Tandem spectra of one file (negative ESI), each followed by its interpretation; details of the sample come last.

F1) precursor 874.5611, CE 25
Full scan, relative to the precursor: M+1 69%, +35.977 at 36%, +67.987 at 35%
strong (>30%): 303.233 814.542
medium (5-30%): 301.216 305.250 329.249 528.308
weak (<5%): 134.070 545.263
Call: Head-group and chain ions give phosphatidylcholine: PC 20:4_20:4, C48H80NO8P, [M+HCOO]-. Elutes at 7.3 min.
Peaks:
  528.308 = C27H47NO7P-
  329.249 = C22H33O2-
  303.233 = C20H31O2-

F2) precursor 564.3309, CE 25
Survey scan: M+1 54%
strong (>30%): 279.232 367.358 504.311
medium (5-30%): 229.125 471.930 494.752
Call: LPC 18:2, C26H50NO7P, [M+HCOO]-; lysophosphatidylcholine by its class-specific fragments. The chain is known only by its carbons and double bonds. Elutes at 7.3 min.
Peaks:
  279.232 = C18H31O2-

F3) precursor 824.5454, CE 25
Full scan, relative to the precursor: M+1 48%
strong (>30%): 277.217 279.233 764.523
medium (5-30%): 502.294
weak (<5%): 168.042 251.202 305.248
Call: Head-group and chain ions give phosphatidylcholine: PC 18:2_18:3, C44H78NO8P, [M+HCOO]-. Chain lengths come from the fragments; sn-positions and double-bond positions are open. Elutes at 7.3 min.
Peaks:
  764.523 = C43H75NO8P-
  502.294 = C25H45NO7P-
  279.233 = C18H31O2-
  277.217 = C18H29O2-

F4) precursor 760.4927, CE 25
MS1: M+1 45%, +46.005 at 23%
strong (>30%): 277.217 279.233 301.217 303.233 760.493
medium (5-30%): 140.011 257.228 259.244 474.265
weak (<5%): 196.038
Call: Level 3: PE 38:7 | C43H72NO8P | [M-H]-. Elutes at 7.3 min.
Peaks:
  760.493 = C43H71NO8P- precursor
  303.233 = C20H31O2-
  301.217 = C20H29O2-
  279.233 = C18H31O2-
  277.217 = C18H29O2-
  259.244 = C19H31-
  257.228 = C19H29-
  196.038 = C5H11NO5P-
  140.011 = C2H7NO4P-

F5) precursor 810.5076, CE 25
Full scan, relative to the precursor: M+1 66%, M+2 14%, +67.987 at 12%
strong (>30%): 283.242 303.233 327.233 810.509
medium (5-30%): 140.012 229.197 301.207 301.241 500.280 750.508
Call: phosphatidylethanolamine; PE 20:4_22:6; C47H74NO8P; [M-H]-. Elutes at 7.3 min.
Peaks:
  810.509 = C47H73NO8P- precursor
  500.280 = C32H38NO4-
  327.233 = C22H31O2-
  303.233 = C20H31O2-
  283.242 = C21H31-
  229.197 = C17H25-
  140.012 = C2H7NO4P-

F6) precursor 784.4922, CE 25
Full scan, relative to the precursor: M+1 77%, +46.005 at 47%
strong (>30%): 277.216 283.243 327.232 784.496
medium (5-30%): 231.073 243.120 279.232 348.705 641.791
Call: C45H71NO8P-; most likely C45H72NO8P as [M-H]-. No structure assigned. Likely class: Glycerophospholipids. (p = 0.96). Elutes at 7.4 min.
Peaks:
  784.496 = C45H71NO8P- precursor
  327.232 = C22H31O2-
  283.243 = C21H31-
  279.232 = C18H31O2-

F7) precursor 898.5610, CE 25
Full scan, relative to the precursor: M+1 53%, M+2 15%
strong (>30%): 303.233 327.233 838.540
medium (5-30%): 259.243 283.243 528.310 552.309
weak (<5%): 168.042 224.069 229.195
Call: Head-group and chain ions give phosphatidylcholine: PC 20:4_22:6, C50H80NO8P, [M+HCOO]-. Double-bond positions are not determined. Elutes at 7.4 min.
Peaks:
  838.540 = C49H77NO8P-
  552.309 = C29H47NO7P-
  528.310 = C27H47NO7P-
  327.233 = C22H31O2-
  303.233 = C20H31O2-
  283.243 = C21H31-
  259.243 = C19H31-
  168.042 = C4H11NO4P-

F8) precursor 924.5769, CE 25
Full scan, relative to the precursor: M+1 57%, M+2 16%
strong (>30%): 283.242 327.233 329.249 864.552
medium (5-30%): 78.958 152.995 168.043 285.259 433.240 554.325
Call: Level 3: PC 22:5_22:6 | C52H82NO8P | [M+HCOO]-. Double-bond positions are not determined. Elutes at 7.4 min.
Peaks:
  864.552 = C51H79NO8P-
  554.325 = C29H49NO7P-
  329.249 = C22H33O2-
  327.233 = C22H31O2-
  285.259 = C21H33-
  283.242 = C21H31-
  168.043 = C4H11NO4P-
  152.995 = C3H6O5P-

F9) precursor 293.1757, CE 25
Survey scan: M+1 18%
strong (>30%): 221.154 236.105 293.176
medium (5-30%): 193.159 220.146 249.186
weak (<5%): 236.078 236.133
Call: Composition C17H25O4-; not identified further. (p = 1.00). Elutes at 7.4 min.
Peaks:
  293.176 = C17H25O4- precursor
  249.186 = C16H25O2-
  236.105 = C13H16O4-•
  221.154 = C14H21O2-
  220.146 = C14H20O2-•
  193.159 = C13H21O-

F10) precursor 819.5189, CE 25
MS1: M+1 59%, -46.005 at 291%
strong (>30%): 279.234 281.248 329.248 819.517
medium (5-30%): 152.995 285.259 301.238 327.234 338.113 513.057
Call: phosphatidylglycerol (or its isomer BMP); PG 40:7; C46H77O10P; [M-H]-. Elutes at 7.4 min.
Peaks:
  819.517 = C46H76O10P- precursor
  329.248 = C22H33O2-
  301.238 = C17H33O4-
  285.259 = C21H33-
  281.248 = C18H33O2-
  279.234 = C18H31O2-
  152.995 = C3H6O5P-

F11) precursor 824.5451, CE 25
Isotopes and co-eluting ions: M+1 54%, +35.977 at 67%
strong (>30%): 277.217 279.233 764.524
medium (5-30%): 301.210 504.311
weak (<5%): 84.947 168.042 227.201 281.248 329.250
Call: Level 3: PC 18:2_18:3 | C44H78NO8P | [M+HCOO]-. Elutes at 7.4 min.
Peaks:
  764.524 = C43H75NO8P-
  281.248 = C18H33O2-
  279.233 = C18H31O2-
  277.217 = C18H29O2-

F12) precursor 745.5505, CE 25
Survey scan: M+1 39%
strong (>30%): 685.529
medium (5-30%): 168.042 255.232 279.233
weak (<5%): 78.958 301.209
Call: Lipid: SM 34:2;O2 (C39H77N2O6P, [M+HCOO]-). Elutes at 7.5 min.
Peaks:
  685.529 = C38H74N2O6P-
  279.233 = C18H31O2-
  255.232 = C16H31O2-
  168.042 = C4H11NO4P-

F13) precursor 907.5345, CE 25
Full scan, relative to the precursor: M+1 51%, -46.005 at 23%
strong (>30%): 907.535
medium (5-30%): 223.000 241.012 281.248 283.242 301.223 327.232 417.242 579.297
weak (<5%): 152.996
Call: Lipid: PI 18:1_22:6 (C49H81O13P, [M-H]-). Elutes at 7.5 min.
Peaks:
  907.535 = C49H80O13P- precursor
  417.242 = C28H33O3-
  283.242 = C21H31-
  281.248 = C18H33O2-
  241.012 = C6H10O8P-
  223.000 = C6H8O7P-
  152.996 = C3H6O5P-

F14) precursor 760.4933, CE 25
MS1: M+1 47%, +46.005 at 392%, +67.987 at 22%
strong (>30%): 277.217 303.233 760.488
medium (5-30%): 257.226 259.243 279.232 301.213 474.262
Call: C43H71NO8P-; most likely C43H72NO8P as [M-H]-. No structure assigned. (p = 0.99). Elutes at 7.5 min.
Peaks:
  760.488 = C43H71NO8P- precursor
  474.262 = C23H41NO7P-
  303.233 = C20H31O2-
  279.232 = C18H31O2-
  277.217 = C18H29O2-
  259.243 = C19H31-
  257.226 = C19H29-

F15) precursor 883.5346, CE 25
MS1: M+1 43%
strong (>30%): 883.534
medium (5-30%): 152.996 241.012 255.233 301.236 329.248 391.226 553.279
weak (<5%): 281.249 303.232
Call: phosphatidylinositol; PI 38:5; C47H81O13P; [M-H]-. Elutes at 7.5 min.
Peaks:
  883.534 = C47H80O13P- precursor
  553.279 = C25H46O11P-
  391.226 = C19H36O6P-
  329.248 = C22H33O2-
  303.232 = C20H31O2-
  281.249 = C18H33O2-
  255.233 = C16H31O2-
  241.012 = C6H10O8P-
  152.996 = C3H6O5P-

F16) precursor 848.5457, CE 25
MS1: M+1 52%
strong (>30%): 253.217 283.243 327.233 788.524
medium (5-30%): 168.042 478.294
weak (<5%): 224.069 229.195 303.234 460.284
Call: PC 16:1_22:6, C46H78NO8P, [M+HCOO]-; phosphatidylcholine by its class-specific fragments. Elutes at 7.5 min.
Peaks:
  788.524 = C45H75NO8P-
  327.233 = C22H31O2-
  283.243 = C21H31-
  253.217 = C16H29O2-
  229.195 = C17H25-

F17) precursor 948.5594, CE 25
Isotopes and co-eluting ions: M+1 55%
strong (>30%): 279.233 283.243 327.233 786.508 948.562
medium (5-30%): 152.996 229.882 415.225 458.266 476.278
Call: Unknown. Elutes at 7.5 min.

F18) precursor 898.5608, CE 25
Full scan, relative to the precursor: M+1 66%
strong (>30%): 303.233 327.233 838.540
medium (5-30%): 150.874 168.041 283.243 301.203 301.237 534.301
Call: Head-group and chain ions give phosphatidylcholine: PC 20:4_22:6, C50H80NO8P, [M+HCOO]-. Elutes at 7.5 min.
Peaks:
  838.540 = C49H77NO8P-
  327.233 = C22H31O2-
  303.233 = C20H31O2-
  283.243 = C21H31-

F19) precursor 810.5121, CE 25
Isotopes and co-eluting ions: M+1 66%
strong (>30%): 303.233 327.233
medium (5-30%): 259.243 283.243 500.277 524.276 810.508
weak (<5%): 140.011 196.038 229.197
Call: C47H73NO8P-; most likely C47H74NO8P as [M-H]-. No structure assigned. (p = 0.99). Elutes at 7.5 min.
Peaks:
  810.508 = C47H73NO8P- precursor
  500.277 = C25H43NO7P-
  327.233 = C22H31O2-
  303.233 = C20H31O2-
  283.243 = C21H31-
  259.243 = C19H31-
  196.038 = C5H11NO5P-
  140.011 = C2H7NO4P-

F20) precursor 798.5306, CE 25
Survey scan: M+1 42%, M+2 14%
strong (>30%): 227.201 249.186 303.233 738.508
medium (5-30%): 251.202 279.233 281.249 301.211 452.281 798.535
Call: Fragments are those of a phosphatidylcholine. Mass fits PC 34:4, C42H76NO8P, as [M+HCOO]-. Elutes at 7.5 min.
Peaks:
  798.535 = C43H77NO10P- precursor
  738.508 = C41H73NO8P-
  303.233 = C20H31O2-
  281.249 = C18H33O2-
  279.233 = C18H31O2-
  251.202 = C16H27O2-
  249.186 = C16H25O2-
  227.201 = C14H27O2-

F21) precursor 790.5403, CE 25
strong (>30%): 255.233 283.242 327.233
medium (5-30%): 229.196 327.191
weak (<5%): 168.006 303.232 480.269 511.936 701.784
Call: C45H77NO8P-; most likely C45H78NO8P as [M-H]-. No structure assigned. Likely class: Glycerophospholipids. (p = 0.95). Elutes at 7.5 min.
Peaks:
  327.233 = C22H31O2-
  303.232 = C20H31O2-
  283.242 = C21H31-
  255.233 = C16H31O2-
  229.196 = C17H25-
Structure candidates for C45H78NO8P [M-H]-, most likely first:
  PE-NMe2(16:0/22:6(4Z,7Z,10Z,13Z,16Z,19Z)), CCC=CCC=CCC=CCC=CCC=CCC=CCCC(=O)OC(COC(=O)CCCCCCCCCCCCCCC)COP(=O)(O)OCCN(C)C (0.19)
  PE-NMe2(22:6(4Z,7Z,10Z,13Z,16Z,19Z)/16:0), CCC=CCC=CCC=CCC=CCC=CCC=CCCC(=O)OCC(COP(=O)(O)OCCN(C)C)OC(=O)CCCCCCCCCCCCCCC (0.19)
  none of these (0.62)

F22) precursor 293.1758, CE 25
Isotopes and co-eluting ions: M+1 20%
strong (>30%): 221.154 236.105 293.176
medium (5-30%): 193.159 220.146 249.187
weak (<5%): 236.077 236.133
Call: Composition C17H25O4-; not identified further. (p = 1.00). Elutes at 7.5 min.
Peaks:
  293.176 = C17H25O4- precursor
  249.187 = C16H25O2-
  236.105 = C13H16O4-•
  221.154 = C14H21O2-
  220.146 = C14H20O2-•
  193.159 = C13H21O-

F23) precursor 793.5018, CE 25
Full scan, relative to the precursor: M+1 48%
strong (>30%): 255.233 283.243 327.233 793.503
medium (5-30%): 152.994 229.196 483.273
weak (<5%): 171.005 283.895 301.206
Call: Fragments are those of a phosphatidylglycerol (or its isomer BMP). Mass fits PG 16:0_22:6, C44H75O10P, as [M-H]-. Elutes at 7.5 min.
Peaks:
  793.503 = C44H74O10P- precursor
  483.273 = C22H44O9P-
  327.233 = C22H31O2-
  283.243 = C21H31-
  255.233 = C16H31O2-
  229.196 = C17H25-

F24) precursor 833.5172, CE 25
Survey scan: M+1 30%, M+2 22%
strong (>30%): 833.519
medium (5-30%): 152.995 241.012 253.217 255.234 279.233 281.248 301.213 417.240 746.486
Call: Level 3: PI 34:2 | C43H79O13P | [M-H]-. Only the total of carbons and double bonds is known. Elutes at 7.5 min.
Peaks:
  833.519 = C43H78O13P- precursor
  417.240 = C21H38O6P-
  281.248 = C18H33O2-
  279.233 = C18H31O2-
  255.234 = C16H31O2-
  253.217 = C16H29O2-
  241.012 = C6H10O8P-
  152.995 = C3H6O5P-

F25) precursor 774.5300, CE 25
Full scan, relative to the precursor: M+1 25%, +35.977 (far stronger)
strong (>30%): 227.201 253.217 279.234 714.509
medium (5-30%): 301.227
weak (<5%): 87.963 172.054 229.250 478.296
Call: Lipid: PC 32:2 (C40H76NO8P, [M+HCOO]-). Elutes at 7.6 min.
Peaks:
  714.509 = C39H73NO8P-
  279.234 = C18H31O2-
  253.217 = C16H29O2-
  227.201 = C14H27O2-

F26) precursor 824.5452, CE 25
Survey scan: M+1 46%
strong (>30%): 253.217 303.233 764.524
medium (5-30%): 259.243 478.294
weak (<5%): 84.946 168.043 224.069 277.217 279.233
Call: Level 3: PC 16:1_20:4 | C44H78NO8P | [M+HCOO]-. Elutes at 7.6 min.
Peaks:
  764.524 = C43H75NO8P-
  478.294 = C23H45NO7P-
  303.233 = C20H31O2-
  259.243 = C19H31-
  253.217 = C16H29O2-

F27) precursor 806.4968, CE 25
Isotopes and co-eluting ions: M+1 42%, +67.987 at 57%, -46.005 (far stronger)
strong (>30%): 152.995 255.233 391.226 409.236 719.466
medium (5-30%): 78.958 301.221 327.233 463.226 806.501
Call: Head-group and chain ions give phosphatidylserine: PS 16:0_22:6, C44H74NO10P, [M-H]-. Elutes at 7.6 min.
Peaks:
  806.501 = C44H73NO10P- precursor
  719.466 = C41H68O8P-
  463.226 = C25H36O6P-
  409.236 = C19H38O7P-
  391.226 = C19H36O6P-
  327.233 = C22H31O2-
  255.233 = C16H31O2-
  152.995 = C3H6O5P-

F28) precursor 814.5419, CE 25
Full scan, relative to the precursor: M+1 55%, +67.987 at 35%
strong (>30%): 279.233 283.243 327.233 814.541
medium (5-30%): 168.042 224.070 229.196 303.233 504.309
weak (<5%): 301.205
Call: Composition C47H77NO8P-; not identified further. (p = 0.99). Elutes at 7.6 min.
Peaks:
  814.541 = C47H77NO8P- precursor
  504.309 = C25H47NO7P-
  327.233 = C22H31O2-
  303.233 = C20H31O2-
  283.243 = C21H31-
  279.233 = C18H31O2-
  229.196 = C17H25-
  224.070 = C7H15NO5P-

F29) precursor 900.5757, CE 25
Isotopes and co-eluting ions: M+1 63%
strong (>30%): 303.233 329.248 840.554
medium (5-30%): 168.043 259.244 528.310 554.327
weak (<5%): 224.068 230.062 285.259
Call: phosphatidylcholine; PC 20:4_22:5; C50H82NO8P; [M+HCOO]-. Elutes at 7.6 min.
Peaks:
  840.554 = C49H79NO8P-
  528.310 = C27H47NO7P-
  329.248 = C22H33O2-
  303.233 = C20H31O2-
  285.259 = C21H33-
  168.043 = C4H11NO4P-

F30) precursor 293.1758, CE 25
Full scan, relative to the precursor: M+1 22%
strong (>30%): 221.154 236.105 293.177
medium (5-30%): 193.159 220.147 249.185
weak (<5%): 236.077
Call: Composition C17H25O4-; not identified further. (p = 1.00). Elutes at 7.7 min.
Peaks:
  293.177 = C17H25O4- precursor
  249.185 = C16H25O2-
  236.105 = C13H16O4-•
  221.154 = C14H21O2-
  220.147 = C14H20O2-•
  193.159 = C13H21O-

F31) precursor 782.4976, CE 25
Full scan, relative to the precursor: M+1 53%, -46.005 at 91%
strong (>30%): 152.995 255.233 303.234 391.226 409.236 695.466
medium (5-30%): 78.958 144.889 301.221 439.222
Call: Fragments are those of a phosphatidylserine. Mass fits PS 16:0_20:4, C42H74NO10P, as [M-H]-. Elutes at 7.7 min.
Peaks:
  695.466 = C39H68O8P-
  409.236 = C19H38O7P-
  391.226 = C19H36O6P-
  255.233 = C16H31O2-
  152.995 = C3H6O5P-

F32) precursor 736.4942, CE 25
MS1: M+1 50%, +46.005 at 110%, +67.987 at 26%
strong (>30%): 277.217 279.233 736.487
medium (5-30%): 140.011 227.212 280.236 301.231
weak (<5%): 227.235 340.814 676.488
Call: Level 3: PE 18:2_18:3 | C41H72NO8P | [M-H]-. Elutes at 7.7 min.
Peaks:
  736.487 = C41H71NO8P- precursor
  279.233 = C18H31O2-
  277.217 = C18H29O2-
  140.011 = C2H7NO4P-

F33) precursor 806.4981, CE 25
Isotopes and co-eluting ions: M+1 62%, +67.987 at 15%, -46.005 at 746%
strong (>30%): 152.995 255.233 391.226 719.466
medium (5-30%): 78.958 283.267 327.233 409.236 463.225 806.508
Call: Head-group and chain ions give phosphatidylserine: PS 16:0_22:6, C44H74NO10P, [M-H]-. Elutes at 7.7 min.
Peaks:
  719.466 = C41H68O8P-
  463.225 = C25H36O6P-
  409.236 = C19H38O7P-
  391.226 = C19H36O6P-
  327.233 = C22H31O2-
  255.233 = C16H31O2-
  152.995 = C3H6O5P-

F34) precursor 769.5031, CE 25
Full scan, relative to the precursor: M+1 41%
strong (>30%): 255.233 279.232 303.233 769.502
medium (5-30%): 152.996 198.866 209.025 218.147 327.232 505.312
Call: phosphatidylglycerol (or its isomer BMP); PG 36:4; C42H75O10P; [M-H]-. Elutes at 7.7 min.
Peaks:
  769.502 = C42H74O10P- precursor
  327.232 = C22H31O2-
  303.233 = C20H31O2-
  279.232 = C18H31O2-
  255.233 = C16H31O2-
  152.996 = C3H6O5P-

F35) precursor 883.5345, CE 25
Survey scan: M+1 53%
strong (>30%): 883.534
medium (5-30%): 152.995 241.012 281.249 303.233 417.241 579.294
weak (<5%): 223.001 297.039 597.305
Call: Fragments are those of a phosphatidylinositol. Mass fits PI 18:1_20:4, C47H81O13P, as [M-H]-. Elutes at 7.7 min.
Peaks:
  883.534 = C47H80O13P- precursor
  597.305 = C27H50O12P-
  579.294 = C27H48O11P-
  417.241 = C21H38O6P-
  303.233 = C20H31O2-
  297.039 = C9H14O9P-
  281.249 = C18H33O2-
  241.012 = C6H10O8P-
  223.001 = C6H8O7P-
  152.995 = C3H6O5P-

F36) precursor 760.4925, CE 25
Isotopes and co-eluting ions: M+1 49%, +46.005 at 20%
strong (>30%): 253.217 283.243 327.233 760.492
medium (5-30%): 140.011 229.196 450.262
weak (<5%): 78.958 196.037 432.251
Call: Head-group and chain ions give phosphatidylethanolamine: PE 16:1_22:6, C43H72NO8P, [M-H]-. Double-bond positions are not determined. Elutes at 7.7 min.
Peaks:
  760.492 = C43H71NO8P- precursor
  450.262 = C21H41NO7P-
  327.233 = C22H31O2-
  283.243 = C21H31-
  253.217 = C16H29O2-
  229.196 = C17H25-
  196.037 = C5H11NO5P-
  140.011 = C2H7NO4P-

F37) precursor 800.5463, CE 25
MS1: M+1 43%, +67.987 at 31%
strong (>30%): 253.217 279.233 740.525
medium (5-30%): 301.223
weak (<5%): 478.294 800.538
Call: Head-group and chain ions give phosphatidylcholine: PC 16:1_18:2, C42H78NO8P, [M+HCOO]-. Double-bond positions are not determined. Elutes at 7.7 min.
Peaks:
  800.538 = C43H79NO10P- precursor
  740.525 = C41H75NO8P-
  478.294 = C23H45NO7P-
  279.233 = C18H31O2-
  253.217 = C16H29O2-

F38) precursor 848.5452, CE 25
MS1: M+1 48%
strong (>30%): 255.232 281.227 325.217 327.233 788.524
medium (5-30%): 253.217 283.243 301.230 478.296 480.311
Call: Fragments are those of a phosphatidylcholine. Mass fits PC 16:1_22:6, C46H78NO8P, as [M+HCOO]-. Chain lengths come from the fragments; sn-positions and double-bond positions are open. Elutes at 7.7 min.
Peaks:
  788.524 = C45H75NO8P-
  480.311 = C30H42NO4-
  478.296 = C30H40NO4-
  327.233 = C22H31O2-
  325.217 = C22H29O2-
  283.243 = C21H31-
  281.227 = C21H29-
  255.232 = C16H31O2-
  253.217 = C16H29O2-

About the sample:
Organism: Mus musculus
Mass spectrometer: Thermo Q Exactive Plus Orbitrap
Genotype: wild type
Time: 3 h NAC
Material: liver
Treatment: 24 h fasting then N-acetylcysteine
Method: negative mode, reversed phase C18
This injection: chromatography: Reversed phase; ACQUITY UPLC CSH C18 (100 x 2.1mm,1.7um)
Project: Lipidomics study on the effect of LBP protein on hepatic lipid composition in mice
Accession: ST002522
